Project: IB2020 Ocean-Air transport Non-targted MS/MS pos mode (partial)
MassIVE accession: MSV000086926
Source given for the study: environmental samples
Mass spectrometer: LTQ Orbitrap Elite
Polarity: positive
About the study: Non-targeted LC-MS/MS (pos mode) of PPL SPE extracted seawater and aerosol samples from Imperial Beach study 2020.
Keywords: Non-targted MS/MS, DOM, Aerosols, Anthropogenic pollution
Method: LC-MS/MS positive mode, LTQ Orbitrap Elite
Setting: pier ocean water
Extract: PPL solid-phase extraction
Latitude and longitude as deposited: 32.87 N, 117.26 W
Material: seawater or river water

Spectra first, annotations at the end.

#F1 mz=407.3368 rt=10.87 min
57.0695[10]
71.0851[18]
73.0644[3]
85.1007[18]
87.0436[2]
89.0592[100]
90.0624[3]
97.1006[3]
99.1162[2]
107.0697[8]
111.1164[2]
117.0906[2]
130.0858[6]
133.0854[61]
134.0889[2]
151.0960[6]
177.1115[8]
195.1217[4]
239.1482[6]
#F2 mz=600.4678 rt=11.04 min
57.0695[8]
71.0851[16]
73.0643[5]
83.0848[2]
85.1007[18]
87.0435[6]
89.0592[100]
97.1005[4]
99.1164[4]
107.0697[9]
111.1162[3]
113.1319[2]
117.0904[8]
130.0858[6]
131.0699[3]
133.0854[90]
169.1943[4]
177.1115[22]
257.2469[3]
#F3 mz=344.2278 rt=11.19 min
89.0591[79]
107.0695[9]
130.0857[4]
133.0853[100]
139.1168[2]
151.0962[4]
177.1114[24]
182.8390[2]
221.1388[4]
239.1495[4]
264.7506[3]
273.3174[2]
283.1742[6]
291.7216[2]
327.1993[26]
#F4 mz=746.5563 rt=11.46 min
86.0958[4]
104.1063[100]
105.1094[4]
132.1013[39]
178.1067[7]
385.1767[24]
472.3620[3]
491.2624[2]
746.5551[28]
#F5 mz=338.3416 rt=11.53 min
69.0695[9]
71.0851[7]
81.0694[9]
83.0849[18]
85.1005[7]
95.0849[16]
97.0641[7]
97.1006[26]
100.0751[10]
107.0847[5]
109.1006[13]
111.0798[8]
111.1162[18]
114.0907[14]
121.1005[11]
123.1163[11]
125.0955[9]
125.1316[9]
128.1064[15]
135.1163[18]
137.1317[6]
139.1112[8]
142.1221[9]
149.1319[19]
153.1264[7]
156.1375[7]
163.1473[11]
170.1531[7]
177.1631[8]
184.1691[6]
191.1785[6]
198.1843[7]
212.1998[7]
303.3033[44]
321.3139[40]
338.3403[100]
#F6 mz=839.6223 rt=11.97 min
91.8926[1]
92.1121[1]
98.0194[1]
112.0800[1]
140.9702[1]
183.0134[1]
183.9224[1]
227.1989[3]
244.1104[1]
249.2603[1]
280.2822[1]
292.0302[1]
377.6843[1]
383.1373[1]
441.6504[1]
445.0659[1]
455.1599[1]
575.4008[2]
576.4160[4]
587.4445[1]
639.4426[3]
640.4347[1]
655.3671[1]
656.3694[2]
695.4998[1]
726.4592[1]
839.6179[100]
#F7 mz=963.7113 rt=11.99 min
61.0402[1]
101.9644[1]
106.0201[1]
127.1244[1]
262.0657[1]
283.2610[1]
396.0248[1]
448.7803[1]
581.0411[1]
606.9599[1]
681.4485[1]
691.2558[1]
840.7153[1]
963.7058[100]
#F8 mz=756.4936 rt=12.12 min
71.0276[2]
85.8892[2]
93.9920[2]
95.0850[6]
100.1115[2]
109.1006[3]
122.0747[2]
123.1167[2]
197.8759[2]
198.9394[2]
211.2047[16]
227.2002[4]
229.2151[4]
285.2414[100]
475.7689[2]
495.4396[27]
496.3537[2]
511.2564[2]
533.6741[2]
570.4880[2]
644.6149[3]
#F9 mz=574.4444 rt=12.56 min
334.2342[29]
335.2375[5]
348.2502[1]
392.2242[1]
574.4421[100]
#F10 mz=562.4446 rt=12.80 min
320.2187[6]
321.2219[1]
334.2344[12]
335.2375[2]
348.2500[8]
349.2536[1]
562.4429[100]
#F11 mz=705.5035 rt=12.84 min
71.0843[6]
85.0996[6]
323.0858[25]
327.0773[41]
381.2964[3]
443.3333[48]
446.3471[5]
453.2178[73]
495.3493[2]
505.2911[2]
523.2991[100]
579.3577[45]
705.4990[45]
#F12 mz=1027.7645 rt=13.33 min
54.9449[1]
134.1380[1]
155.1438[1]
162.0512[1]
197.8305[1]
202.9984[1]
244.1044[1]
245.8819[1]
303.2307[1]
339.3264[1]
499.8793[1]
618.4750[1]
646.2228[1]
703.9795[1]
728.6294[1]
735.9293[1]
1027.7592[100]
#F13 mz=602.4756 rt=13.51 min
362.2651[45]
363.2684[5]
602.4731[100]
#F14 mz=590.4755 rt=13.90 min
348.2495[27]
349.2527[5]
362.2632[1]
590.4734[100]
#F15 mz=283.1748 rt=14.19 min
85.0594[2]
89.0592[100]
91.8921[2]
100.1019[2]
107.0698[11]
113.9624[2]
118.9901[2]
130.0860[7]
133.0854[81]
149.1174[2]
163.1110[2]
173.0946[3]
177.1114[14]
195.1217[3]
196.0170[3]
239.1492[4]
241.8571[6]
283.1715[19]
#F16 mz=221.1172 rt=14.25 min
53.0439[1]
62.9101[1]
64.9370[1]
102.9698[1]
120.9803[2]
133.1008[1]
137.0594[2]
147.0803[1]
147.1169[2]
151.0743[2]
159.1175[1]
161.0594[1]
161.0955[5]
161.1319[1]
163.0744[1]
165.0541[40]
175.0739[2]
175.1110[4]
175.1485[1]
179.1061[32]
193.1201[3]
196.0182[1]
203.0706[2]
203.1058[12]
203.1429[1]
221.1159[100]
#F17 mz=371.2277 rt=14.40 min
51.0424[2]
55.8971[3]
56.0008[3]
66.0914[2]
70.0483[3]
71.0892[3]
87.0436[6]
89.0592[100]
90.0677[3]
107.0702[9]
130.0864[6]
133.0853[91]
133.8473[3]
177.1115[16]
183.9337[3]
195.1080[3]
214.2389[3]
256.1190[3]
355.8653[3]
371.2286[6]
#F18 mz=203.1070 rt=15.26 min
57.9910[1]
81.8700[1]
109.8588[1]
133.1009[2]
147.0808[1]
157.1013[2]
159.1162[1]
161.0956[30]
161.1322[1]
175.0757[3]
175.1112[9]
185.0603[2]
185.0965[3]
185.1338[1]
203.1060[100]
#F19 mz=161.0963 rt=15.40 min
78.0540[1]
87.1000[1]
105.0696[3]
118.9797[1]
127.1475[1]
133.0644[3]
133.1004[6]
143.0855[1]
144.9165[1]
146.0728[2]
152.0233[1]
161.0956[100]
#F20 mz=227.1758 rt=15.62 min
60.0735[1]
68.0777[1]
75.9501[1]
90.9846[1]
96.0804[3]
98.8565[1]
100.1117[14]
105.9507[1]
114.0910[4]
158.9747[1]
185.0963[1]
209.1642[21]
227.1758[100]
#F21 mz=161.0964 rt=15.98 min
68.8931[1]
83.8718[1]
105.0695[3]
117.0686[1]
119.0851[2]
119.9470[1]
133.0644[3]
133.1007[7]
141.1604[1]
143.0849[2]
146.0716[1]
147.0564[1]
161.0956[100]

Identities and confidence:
F1 (407.3368): [M+H]+ of Laureth-5 (C22H46O6); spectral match. CCCCCCCCCCCCOCCOCCOCCOCCOCCO Chain isomers are possible. Class: Organic oxygen compounds / Organooxygen compounds.
Fragment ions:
- 57.0695 C4H9+
- 71.0851 C5H11+
- 73.0644 C4H9O+
- 85.1007 C6H13+
- 87.0436 C4H7O2+
- 97.1006 C7H13+
- 99.1162 C7H15+
- 111.1164 C8H15+
- 117.0906 C6H13O2+
- 151.0960 C6H15O4+
- 195.1217 C8H19O5+
- 239.1482 C10H23O6+
F2 (600.4678): Composition C30H66NO10+; not identified further. Likely class: Organooxygen compounds.
Fragment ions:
- 57.0695 C4H9+
- 71.0851 C5H11+
- 73.0643 C4H9O+
- 85.1007 C6H13+
- 87.0435 C4H7O2+
- 89.0592 C4H9O2+
- 97.1005 C7H13+
- 107.0697 C4H11O3+
- 117.0904 C6H13O2+
- 133.0854 C6H13O3+
- 177.1115 C8H17O4+
F3 (344.2278): [M+NH4]+ of C14H30O8: heptaethylene glycol, OCCOCCOCCOCCOCCOCCOCCO. Likely class: Organooxygen compounds. Estimated probability 0.94.
Fragment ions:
- 89.0591 C4H9O2+
- 107.0695 C4H11O3+
- 133.0853 C6H13O3+
- 151.0962 C6H15O4+
- 177.1114 C8H17O4+
- 283.1742 C12H27O7+
- 327.1993 C14H31O8+
Candidates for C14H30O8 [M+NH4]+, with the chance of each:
- heptaethylene glycol, OCCOCCOCCOCCOCCOCCOCCO 0.94
- other 0.06
F4 (746.5563): Ion C44H76NO8+, likely [M+H]+ of C44H75NO8; structure open. Likely class: Glycerolipids. Estimated probability 1.00.
Fragment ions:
- 86.0958 C5H12N+
- 104.1063 C5H14NO+
- 132.1013 C6H14NO2+
- 178.1067 C7H16NO4+
- 746.5551 precursor
F5 (338.3416): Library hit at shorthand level: FA 22:1 amide | C22H43NO | [M+H]+. The chain is known only by its carbons and double bonds. Belongs to fatty acid amide.
Fragment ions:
- 69.0695 C5H9+
- 71.0851 C5H11+
- 81.0694 C6H9+
- 83.0849 C6H11+
- 85.1005 C6H13+
- 95.0849 C7H11+
- 97.0641 C6H9O+
- 97.1006 C7H13+
- 100.0751 C5H10NO+
- 107.0847 C8H11+
- 109.1006 C8H13+
- 111.0798 C7H11O+
- 111.1162 C8H15+
- 114.0907 C6H12NO+
- 121.1005 C9H13+
- 123.1163 C9H15+
- 125.0955 C8H13O+
- 125.1316 C9H17+
- 128.1064 C7H14NO+
- 135.1163 C10H15+
- 137.1317 C10H17+
- 139.1112 C9H15O+
- 142.1221 C8H16NO+
- 149.1319 C11H17+
- 153.1264 C10H17O+
- 156.1375 C9H18NO+
- 163.1473 C12H19+
- 170.1531 C10H20NO+
- 177.1631 C13H21+
- 184.1691 C11H22NO+
- 198.1843 C12H24NO+
- 212.1998 C13H26NO+
- 303.3033 C22H39+
- 321.3139 C22H41O+
- 338.3403 precursor
F6 (839.6223): No confident match or formula.
F7 (963.7113): No annotation.
F8 (756.4936): sulfoquinovosyldiacylglycerol; SQDG 14:0_14:0; C37H70O12S; [M+NH4]+. The spectrum gives chain length, not branching or attachment site.
Fragment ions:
- 95.0850 C7H11+
- 211.2047 C14H27O+
- 227.2002 C14H27O2+
- 229.2151 C14H29O2+
- 285.2414 C17H33O3+
- 495.4396 C31H59O4+
F9 (574.4444): Ion C33H61NNaO5+, likely [M+Na]+ of C33H61NO5; structure open. Likely class: Carboxylic acids and derivatives.
Fragment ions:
- 334.2342 C18H33NNaO3+
- 348.2502 C19H35NNaO3+
- 574.4421 precursor
Candidates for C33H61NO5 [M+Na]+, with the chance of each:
- CC(C)CCCCCCCC=CCCC(=O)OC(CCCCCCCCCCC(C)C)CC(=O)NCC(=O)O 0.24
- 2-[8-[(Z)-pentadec-9-enoyl]oxyhexadecanoylamino]acetic acid, CCCCCC=CCCCCCCCC(=O)OC(CCCCCCCC)CCCCCCC(=O)NCC(=O)O 0.13
- other 0.63
F10 (562.4446): Ion C32H61NNaO5+, likely [M+Na]+ of C32H61NO5; structure open. Likely class: Carboxylic acids and derivatives. Estimated probability 0.97.
Fragment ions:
- 320.2187 C17H31NNaO3+
- 334.2344 C18H33NNaO3+
- 348.2500 C19H35NNaO3+
- 562.4429 precursor
Candidates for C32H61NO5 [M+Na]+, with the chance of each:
- 2-(8-tetradecanoyloxyhexadecanoylamino)acetic acid, CCCCCCCCCCCCCC(=O)OC(CCCCCCCC)CCCCCCC(=O)NCC(=O)O 0.14
- CC(C)CCCCCCCCCCC(=O)OC(CCCCCCCCCCC(C)C)CC(=O)NCC(=O)O 0.07
- CCCCCCCCCCCCCC(=O)OC(CCCCCCCCCCCCC)CC(=O)NCC(=O)O (in silico) 0.06
- other 0.73
F11 (705.5035): Unassigned.
F12 (1027.7645): Unknown.
F13 (602.4756): Ion C35H65NNaO5+, likely [M+Na]+ of C35H65NO5; structure open. Likely class: Carboxylic acids and derivatives. Estimated probability 0.99.
Fragment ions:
- 362.2651 C20H37NNaO3+
- 602.4731 precursor
Candidates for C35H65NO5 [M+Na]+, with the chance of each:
- COC(=O)CNC(=O)CC(CCCCCCCCCCCC(C)C)OC(=O)CCC=CCCCCCCCC(C)C 0.13
- 2-[9-[(Z)-pentadec-9-enoyl]oxyoctadecanoylamino]acetic acid, CCCCCC=CCCCCCCCC(=O)OC(CCCCCCCCC)CCCCCCCC(=O)NCC(=O)O 0.12
- CC(C)CCCCCCCC=CCCC(=O)OC(CCCCCCCCCCCCC(C)C)CC(=O)NCC(=O)O (in silico) 0.07
- other 0.68
F14 (590.4755): Ion C34H65NNaO5+, likely [M+Na]+ of C34H65NO5; structure open. Likely class: Carboxylic acids and derivatives.
Fragment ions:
- 348.2495 C19H35NNaO3+
- 590.4734 precursor
Candidates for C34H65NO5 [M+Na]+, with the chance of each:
- CC(C)CCCCCCCCCCCC(=O)OC(CCCCCCCCCCCC(C)C)CC(=O)NCC(=O)O 0.30
- NAGly 15:0/17:0, CCCCCCCCCCCCCCC(=O)OC(CCCCCCCC)CCCCCCCC(=O)NCC(=O)O 0.19
- CCCCCCCCCCCCCCC(CC(=O)NCC(=O)O)OC(=O)CCCCCCCCCCCC(C)C 0.06
- other 0.45
F15 (283.1748): Putatively Hexaethylene glycol (C12H26O7, [M+H]+): OCCOCCOCCOCCOCCOCCO. Belongs to Organic oxygen compounds > Organooxygen compounds.
Fragment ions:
- 89.0592 C4H9O2+
- 133.0854 C6H13O3+
- 177.1114 C8H17O4+
- 195.1217 C8H19O5+
- 283.1715 precursor
F16 (221.1172): Composition C13H17O3+; not identified further.
Fragment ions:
- 137.0594 C8H9O2+
- 151.0743 C9H11O2+
- 161.0955 C11H13O+
- 165.0541 C9H9O3+
- 175.0739 C11H11O2+
- 175.1110 C12H15O+
- 179.1061 C11H15O2+
- 203.1058 C13H15O2+
- 221.1159 precursor
F17 (371.2277): Octaethylene glycol, OCCOCCOCCOCCOCCOCCOCCOCCO or a close isomer (C16H34O9, [M+H]+). Likely class: Organooxygen compounds.
Fragment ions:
- 87.0436 C4H7O2+
- 89.0592 C4H9O2+
- 107.0702 C4H11O3+
- 133.0853 C6H13O3+
- 177.1115 C8H17O4+
- 371.2286 precursor
Candidates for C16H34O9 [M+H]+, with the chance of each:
- Octaethylene glycol, OCCOCCOCCOCCOCCOCCOCCOCCO 0.46
- other 0.54
F18 (203.1070): Composition C13H15O2+; not identified further. Possibly formed in the source. Estimated probability 0.95.
Fragment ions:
- 133.1009 C10H13+
- 157.1013 C12H13+
- 159.1162 C12H15+
- 161.0956 C11H13O+
- 175.1112 C12H15O+
- 203.1060 precursor
F19 (161.0963): Composition C11H13O+; not identified further.
Fragment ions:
- 105.0696 C8H9+
- 133.0644 C9H9O+
- 133.1004 C10H13+
- 143.0855 C11H11+
- 146.0728 C10H10O+•
- 161.0956 precursor
F20 (227.1758): Ion C12H23N2O2+, likely [M+H]+ of C12H22N2O2; structure open.
Fragment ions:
- 96.0804 C6H10N+
- 100.1117 C6H14N+
- 114.0910 C6H12NO+
- 209.1642 C12H21N2O+
- 227.1758 precursor
Candidates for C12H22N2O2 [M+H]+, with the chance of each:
- 1,8-diazacyclotetradeca-7,14-diene-7,14-diol, OC1=NCCCCCC(O)=NCCCCC1 0.42
- 1,8-diazacyclotetradecane-2,7-dione, O=C1CCCCC(=O)NCCCCCCN1 0.11
- 6-(3,4,5,6-tetrahydro-2H-azepin-7-ylamino)hexanoic acid, O=C(O)CCCCCNC1=NCCCCC1 0.06
- other 0.41
F21 (161.0964): Composition C11H13O+; not identified further.
Fragment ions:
- 105.0695 C8H9+
- 117.0686 C9H9+
- 119.0851 C9H11+
- 133.0644 C9H9O+
- 133.1007 C10H13+
- 143.0849 C11H11+
- 146.0716 C10H10O+•
- 161.0956 precursor
